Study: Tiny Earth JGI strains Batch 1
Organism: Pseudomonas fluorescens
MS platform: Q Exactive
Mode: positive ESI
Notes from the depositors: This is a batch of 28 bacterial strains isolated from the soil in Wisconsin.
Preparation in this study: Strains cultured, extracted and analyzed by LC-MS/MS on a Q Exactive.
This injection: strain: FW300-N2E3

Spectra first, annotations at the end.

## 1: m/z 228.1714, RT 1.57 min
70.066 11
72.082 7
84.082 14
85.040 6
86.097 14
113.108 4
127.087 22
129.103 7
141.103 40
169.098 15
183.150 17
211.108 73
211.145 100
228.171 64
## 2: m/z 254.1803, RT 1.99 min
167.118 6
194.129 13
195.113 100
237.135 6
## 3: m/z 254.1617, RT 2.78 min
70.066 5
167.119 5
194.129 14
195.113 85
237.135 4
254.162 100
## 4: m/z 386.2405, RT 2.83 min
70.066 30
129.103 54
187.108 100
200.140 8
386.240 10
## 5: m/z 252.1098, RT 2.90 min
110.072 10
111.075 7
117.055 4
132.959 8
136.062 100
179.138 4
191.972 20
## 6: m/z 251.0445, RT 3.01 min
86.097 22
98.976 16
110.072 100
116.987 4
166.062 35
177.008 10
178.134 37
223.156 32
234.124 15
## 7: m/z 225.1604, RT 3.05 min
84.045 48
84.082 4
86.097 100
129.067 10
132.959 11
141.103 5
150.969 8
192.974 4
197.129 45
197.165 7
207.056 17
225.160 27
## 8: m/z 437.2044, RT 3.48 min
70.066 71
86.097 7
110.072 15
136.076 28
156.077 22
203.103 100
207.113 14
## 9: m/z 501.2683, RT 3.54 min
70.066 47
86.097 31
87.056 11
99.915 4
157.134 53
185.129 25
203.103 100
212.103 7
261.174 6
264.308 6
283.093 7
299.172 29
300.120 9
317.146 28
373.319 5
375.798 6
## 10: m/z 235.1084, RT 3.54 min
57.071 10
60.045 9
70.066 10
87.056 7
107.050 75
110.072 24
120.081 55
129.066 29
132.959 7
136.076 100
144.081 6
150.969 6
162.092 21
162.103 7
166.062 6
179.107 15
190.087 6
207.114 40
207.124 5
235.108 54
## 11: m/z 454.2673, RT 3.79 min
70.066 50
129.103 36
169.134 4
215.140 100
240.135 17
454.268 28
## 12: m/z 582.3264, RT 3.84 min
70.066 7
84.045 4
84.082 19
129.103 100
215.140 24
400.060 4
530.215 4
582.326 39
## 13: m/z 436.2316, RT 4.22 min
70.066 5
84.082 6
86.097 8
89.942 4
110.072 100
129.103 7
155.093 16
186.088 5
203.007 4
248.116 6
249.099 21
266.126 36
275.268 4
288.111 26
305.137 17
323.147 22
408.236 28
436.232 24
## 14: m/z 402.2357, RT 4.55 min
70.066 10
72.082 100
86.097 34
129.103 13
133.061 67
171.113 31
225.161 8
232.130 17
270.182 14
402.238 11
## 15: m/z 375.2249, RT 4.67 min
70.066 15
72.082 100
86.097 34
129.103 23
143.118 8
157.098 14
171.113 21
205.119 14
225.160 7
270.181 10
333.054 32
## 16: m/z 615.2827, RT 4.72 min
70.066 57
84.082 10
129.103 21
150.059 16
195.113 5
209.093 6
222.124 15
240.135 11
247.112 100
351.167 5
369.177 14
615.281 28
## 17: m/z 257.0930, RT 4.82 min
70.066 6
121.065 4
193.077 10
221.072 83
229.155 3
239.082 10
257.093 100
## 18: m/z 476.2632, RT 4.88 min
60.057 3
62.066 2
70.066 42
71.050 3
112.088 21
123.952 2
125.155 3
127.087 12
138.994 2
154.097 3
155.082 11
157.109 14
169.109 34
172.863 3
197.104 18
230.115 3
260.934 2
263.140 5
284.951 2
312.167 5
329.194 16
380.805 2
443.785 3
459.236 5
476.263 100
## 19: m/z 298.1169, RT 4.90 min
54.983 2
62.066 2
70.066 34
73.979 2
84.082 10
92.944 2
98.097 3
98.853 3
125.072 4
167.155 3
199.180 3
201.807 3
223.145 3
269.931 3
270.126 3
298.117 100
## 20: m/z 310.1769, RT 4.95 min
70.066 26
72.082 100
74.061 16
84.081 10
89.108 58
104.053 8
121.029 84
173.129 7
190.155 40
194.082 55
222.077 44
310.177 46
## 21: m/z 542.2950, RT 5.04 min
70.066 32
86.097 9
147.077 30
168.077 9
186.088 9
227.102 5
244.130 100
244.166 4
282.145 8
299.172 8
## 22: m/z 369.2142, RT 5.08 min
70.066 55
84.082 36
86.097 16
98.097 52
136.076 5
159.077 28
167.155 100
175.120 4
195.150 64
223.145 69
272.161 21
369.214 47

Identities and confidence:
1 (228.1714): The ion is C11H22N3O2+.
Peak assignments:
228.171: C11H22N3O2+ (precursor)
211.145: C11H19N2O2+ (loss of NH3)
183.150: C10H19N2O+ (loss of CH3NO)
169.098: C8H13N2O2+ (loss of C3H9N)
141.103: C7H13N2O+ (loss of C4H9NO)
129.103: C6H13N2O+ (loss of C5H9NO)
127.087: C6H11N2O+ (loss of C5H11NO)
113.108: C6H13N2+ (loss of C5H9NO2)
86.097: C5H12N+ (loss of C6H10N2O2)
85.040: C3H5N2O+ (loss of C8H17NO)
84.082: C5H10N+ (loss of C6H12N2O2)
72.082: C4H10N+ (loss of C7H12N2O2)
70.066: C4H8N+ (loss of C7H14N2O2)
2 (254.1803): No confident match or formula.
3 (254.1617): The ion is C11H20N5O2+. Likely class: Carboxylic acids and derivatives.
Peak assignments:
254.162: C11H20N5O2+ (precursor)
237.135: C11H17N4O2+ (loss of NH3)
195.113: C10H15N2O2+ (loss of CH5N3)
194.129: C10H16N3O+ (loss of CH4N2O)
167.119: C9H15N2O+ (loss of C2H5N3O)
70.066: C4H8N+ (loss of C7H12N4O2)
4 (386.2405): C17H32N5O5+; most likely C17H31N5O5 as [M+H]+. No structure assigned. Likely class: Polypeptides.
Peak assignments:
386.240: C17H32N5O5+ (precursor)
200.140: C9H18N3O2+ (loss of C8H14N2O3)
187.108: C8H15N2O3+ (loss of C9H17N3O2)
129.103: C6H13N2O+
70.066: C4H8N+
Structure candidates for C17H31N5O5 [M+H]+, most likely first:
14% CC(NC(=O)C1CCCN1C(=O)C(C)NC(=O)C(N)CCCCN)C(=O)O (in silico)
3% CC(N)C(=O)NC(CCCCN)C(=O)N1CCCC1C(=O)NC(C)C(=O)O (in silico)
83% something else
5 (252.1098): C10H14N5O3+; most likely C10H13N5O3 as [M+H]+. No structure assigned.
Peak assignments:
136.062: C5H6N5+ (loss of C5H8O3)
117.055: C5H9O3+ (loss of C5H5N5)
110.072: C5H8N3+ (loss of C5H6N2O3)
Structure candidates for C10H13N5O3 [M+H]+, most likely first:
25% cordycepin, Nc1ncnc2c1ncn2C1OC(CO)CC1O
7% Deoxyadenosine, Nc1ncnc2c1ncn2C1CC(O)C(CO)O1
6% Oxetanocin A, Nc1ncnc2c1ncn2C1OC(CO)C1CO
5% 5'-deoxyadenosine, CC1OC(n2cnc3c(N)ncnc32)C(O)C1O
57% something else
6 (251.0445): Unassigned.
7 (225.1604): The ion is C12H21N2O2+.
Peak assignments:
225.160: C12H21N2O2+ (precursor)
197.165: C11H21N2O+ (loss of CO)
197.129: C10H17N2O2+ (loss of C2H4)
141.103: C7H13N2O+ (loss of C5H8O)
129.067: C5H9N2O2+ (loss of C7H12)
86.097: C5H12N+ (loss of C7H9NO2)
84.082: C5H10N+ (loss of C7H11NO2)
84.045: C4H6NO+ (loss of C8H15NO)
8 (437.2044): C20H29N4O7+; most likely C20H28N4O7 as [M+H]+. No structure assigned. Likely class: Polypeptides.
Peak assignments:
207.113: C11H15N2O2+
203.103: C8H15N2O4+
156.077: C6H10N3O2+
136.076: C8H10NO+
110.072: C5H8N3+
86.097: C5H12N+
70.066: C4H8N+
Structure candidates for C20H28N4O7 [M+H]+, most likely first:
10% CC(NC(=O)C(N)Cc1ccc(O)cc1)C(=O)N1CCCC1C(=O)NC(CO)C(=O)O (in silico)
6% CC(N)C(=O)NC(Cc1ccc(O)cc1)C(=O)N1CCCC1C(=O)NC(CO)C(=O)O (in silico)
84% something else
9 (501.2683): C21H37N6O8+; most likely C21H36N6O8 as [M+H]+. No structure assigned. Likely class: Polypeptides.
Peak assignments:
317.146: C12H21N4O6+ (loss of C9H16N2O2)
300.120: C12H18N3O6+
283.093: C12H15N2O6+
212.103: C9H14N3O3+
203.103: C8H15N2O4+
185.129: C9H17N2O2+
157.134: C8H17N2O+
87.056: C3H7N2O+
86.097: C5H12N+
70.066: C4H8N+
Structure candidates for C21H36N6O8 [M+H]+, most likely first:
16% CC(C)CC(NC(=O)C(C)N)C(=O)NC(CC(N)=O)C(=O)N1CCCC1C(=O)NC(CO)C(=O)O (in silico)
3% CC(C)CC(NC(=O)C(C)N)C(=O)NC(CC(N)=O)C(=O)NC(CO)C(=O)N1CCCC1C(=O)O
81% something else
10 (235.1084): C12H15N2O3+; most likely C12H14N2O3 as [M+H]+. No structure assigned. Likely class: Carboxylic acids and derivatives.
Peak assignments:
235.108: C12H15N2O3+ (precursor)
207.114: C11H15N2O2+ (loss of CO)
190.087: C11H12NO2+ (loss of CH3NO)
179.107: C11H15O2+ (loss of CN2O)
162.092: C10H12NO+ (loss of C2H3NO2)
144.081: C10H10N+ (loss of C2H5NO3)
136.076: C8H10NO+ (loss of C4H5NO2)
129.066: C5H9N2O2+ (loss of C7H6O)
120.081: C8H10N+ (loss of C4H5NO3)
107.050: C7H7O+ (loss of C5H8N2O2)
87.056: C3H7N2O+ (loss of C9H8O2)
70.066: C4H8N+ (loss of C8H7NO3)
60.045: C2H6NO+ (loss of C10H9NO2)
57.071: C4H9+ (loss of C8H6N2O3)
Structure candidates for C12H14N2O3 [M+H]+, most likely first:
42% cyclo(L-Tyr-Ala), CC1NC(=O)C(Cc2ccc(O)cc2)NC1=O
3% CYCLO(-PHE-SER), O=C1NC(Cc2ccccc2)C(=O)NC1CO
55% something else
11 (454.2673): C21H36N5O6+; most likely C21H35N5O6 as [M+H]+. No structure assigned. Likely class: Polypeptides.
Peak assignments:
454.268: C21H36N5O6+ (precursor)
240.135: C11H18N3O3+
215.140: C10H19N2O3+
169.134: C9H17N2O+
129.103: C6H13N2O+
70.066: C4H8N+
Structure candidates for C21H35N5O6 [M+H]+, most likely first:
21% CC(C)C(NC(=O)C1CCCN1C(=O)C(CCCCN)NC(=O)C1CCC(=O)N1)C(=O)O (in silico)
79% something else
12 (582.3264): C26H44N7O8+; most likely C26H43N7O8 as [M+H]+. No structure assigned.
Peak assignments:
582.326: C26H44N7O8+ (precursor)
215.140: C10H19N2O3+
129.103: C6H13N2O+
84.082: C5H10N+
84.045: C4H6NO+
70.066: C4H8N+
Structure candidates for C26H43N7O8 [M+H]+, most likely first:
21% CC(C)C(NC(=O)C1CCCN1C(=O)C(CCCCN)NC(=O)C(CCC(N)=O)NC(=O)C1CCC(=O)N1)C(=O)O (in silico)
79% something else
13 (436.2316): C19H30N7O5+; most likely C19H29N7O5 as [M+H]+. No structure assigned.
Peak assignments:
436.232: C19H30N7O5+ (precursor)
323.147: C13H19N6O4+ (loss of C6H11NO)
305.137: C13H17N6O3+ (loss of C6H13NO2)
288.111: C13H14N5O3+ (loss of C6H16N2O2)
266.126: C11H16N5O3+ (loss of C8H14N2O2)
249.099: C11H13N4O3+ (loss of C8H17N3O2)
248.116: C11H14N5O2+ (loss of C8H16N2O3)
186.088: C7H12N3O3+
155.093: C6H11N4O+
129.103: C6H13N2O+
110.072: C5H8N3+
86.097: C5H12N+
84.082: C5H10N+
70.066: C4H8N+
14 (402.2357): C17H32N5O6+; most likely C17H31N5O6 as [M+H]+. No structure assigned. Likely class: Polypeptides.
Peak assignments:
402.238: C17H32N5O6+ (precursor)
270.182: C13H24N3O3+ (loss of C4H8N2O3)
232.130: C9H18N3O4+ (loss of C8H14N2O2)
225.161: C12H21N2O2+ (loss of C5H11N3O4)
171.113: C8H15N2O2+
133.061: C4H9N2O3+
129.103: C6H13N2O+
86.097: C5H12N+
72.082: C4H10N+
70.066: C4H8N+
Structure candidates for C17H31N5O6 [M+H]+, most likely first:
10% CCC(C)C(N)C(=O)NCC(=O)NC(C(=O)NC(CC(N)=O)C(=O)O)C(C)C (in silico)
6% CC(C)CC(N)C(=O)NCC(=O)NC(C(=O)NC(CC(N)=O)C(=O)O)C(C)C (in silico)
84% something else
15 (375.2249): The ion is C16H31N4O6+.
Peak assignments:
270.181: C13H24N3O3+ (loss of C3H7NO3)
225.160: C12H21N2O2+ (loss of C4H10N2O4)
205.119: C8H17N2O4+ (loss of C8H14N2O2)
171.113: C8H15N2O2+
157.098: C7H13N2O2+
143.118: C7H15N2O+
129.103: C6H13N2O+
86.097: C5H12N+
72.082: C4H10N+
70.066: C4H8N+
16 (615.2827): C26H43N6O9S+; most likely C26H42N6O9S as [M+H]+. No structure assigned. Likely class: Polypeptides.
Peak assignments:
615.281: C26H43N6O9S+ (precursor)
369.177: C22H27NO2S+•
240.135: C11H18N3O3+
222.124: C11H16N3O2+
209.093: C10H13N2O3+
195.113: C10H15N2O2+
150.059: C5H12NO2S+
129.103: C6H13N2O+
84.082: C5H10N+
70.066: C4H8N+
Structure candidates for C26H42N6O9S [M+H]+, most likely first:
21% CSCCC(NC(=O)C1CCCN1C(=O)C(CCC(=O)O)NC(=O)C(CCCCN)NC(=O)C1CCC(=O)N1)C(=O)O (in silico)
79% something else
17 (257.0930): C14H13N2O3+; most likely C14H12N2O3 as [M+H]+. No structure assigned.
Peak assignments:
257.093: C14H13N2O3+ (precursor)
239.082: C14H11N2O2+ (loss of H2O)
221.072: C14H9N2O+ (loss of 2 H2O)
193.077: C13H9N2+ (loss of CH2O2 + H2O)
121.065: C8H9O+ (loss of C6H4N2O2)
70.066: C4H8N+ (loss of C10H5NO3)
18 (476.2632): C22H34N7O5+; most likely C22H33N7O5 as [M+H]+. No structure assigned. Likely class: Polypeptides.
Peak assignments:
476.263: C22H34N7O5+ (precursor)
459.236: C22H31N6O5+ (loss of NH3)
329.194: C13H25N6O4+ (loss of C9H9NO)
312.167: C13H22N5O4+ (loss of C9H12N2O)
263.140: C14H19N2O3+
197.104: C8H13N4O2+
169.109: C7H13N4O+
157.109: C6H13N4O+
155.082: C7H11N2O2+
127.087: C6H11N2O+
112.088: C5H10N3+
71.050: C4H7O+
70.066: C4H8N+
Structure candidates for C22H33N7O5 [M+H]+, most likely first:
16% N=C(N)NCCCC(N)C(=O)NCC(=O)N1CCCC1C(=O)NC(Cc1ccccc1)C(=O)O (in silico)
84% something else
19 (298.1169): The ion is C14H17N3NaO3+. Likely class: Carboxylic acids and derivatives. Another ion of the same compound would help confirm this.
Peak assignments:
298.117: C14H17N3NaO3+ (precursor)
125.072: C6H9N2O+ (loss of C8H8NNaO2)
98.097: C6H12N+
84.082: C5H10N+
70.066: C4H8N+
20 (310.1769): C15H24N3O4+; most likely C15H23N3O4 as [M+H]+. No structure assigned.
Peak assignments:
310.177: C15H24N3O4+ (precursor)
222.077: C11H12NO4+ (loss of C4H12N2)
194.082: C10H12NO3+ (loss of C5H12N2O)
190.155: C8H20N3O2+ (loss of C7H4O2)
173.129: C8H17N2O2+ (loss of C7H7NO2)
121.029: C7H5O2+ (loss of C8H19N3O2)
89.108: C4H13N2+
84.081: C5H10N+
74.061: C3H8NO+
72.082: C4H10N+
70.066: C4H8N+
21 (542.2950): C23H40N7O8+; most likely C23H39N7O8 as [M+H]+. No structure assigned. Likely class: Polypeptides.
Peak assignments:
244.166: C11H22N3O3+
244.130: C10H18N3O4+
186.088: C7H12N3O3+
168.077: C7H10N3O2+
147.077: C5H11N2O3+
86.097: C5H12N+
70.066: C4H8N+
Structure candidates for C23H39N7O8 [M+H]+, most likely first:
10% CC(C)CC(NC(=O)CNC(=O)C(N)CCC(N)=O)C(=O)N1CCCC1C(=O)NC(CCC(N)=O)C(=O)O (in silico)
3% CCC(C)C(NC(=O)CNC(=O)C(N)CCC(N)=O)C(=O)N1CCCC1C(=O)NC(CCC(N)=O)C(=O)O (in silico)
87% something else
22 (369.2142): Best ion formula, uncertain: C17H29N4O5+.
Peak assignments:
369.214: C17H29N4O5+ (precursor)
272.161: C12H22N3O4+ (loss of C5H7NO)
223.145: C12H19N2O2+ (loss of C5H10N2O3)
195.150: C11H19N2O+ (loss of C6H10N2O4)
175.120: C6H15N4O2+ (loss of C11H14O3)
167.155: C10H19N2+
159.077: C6H11N2O3+
136.076: C8H10NO+
98.097: C6H12N+
86.097: C5H12N+
84.082: C5H10N+
70.066: C4H8N+
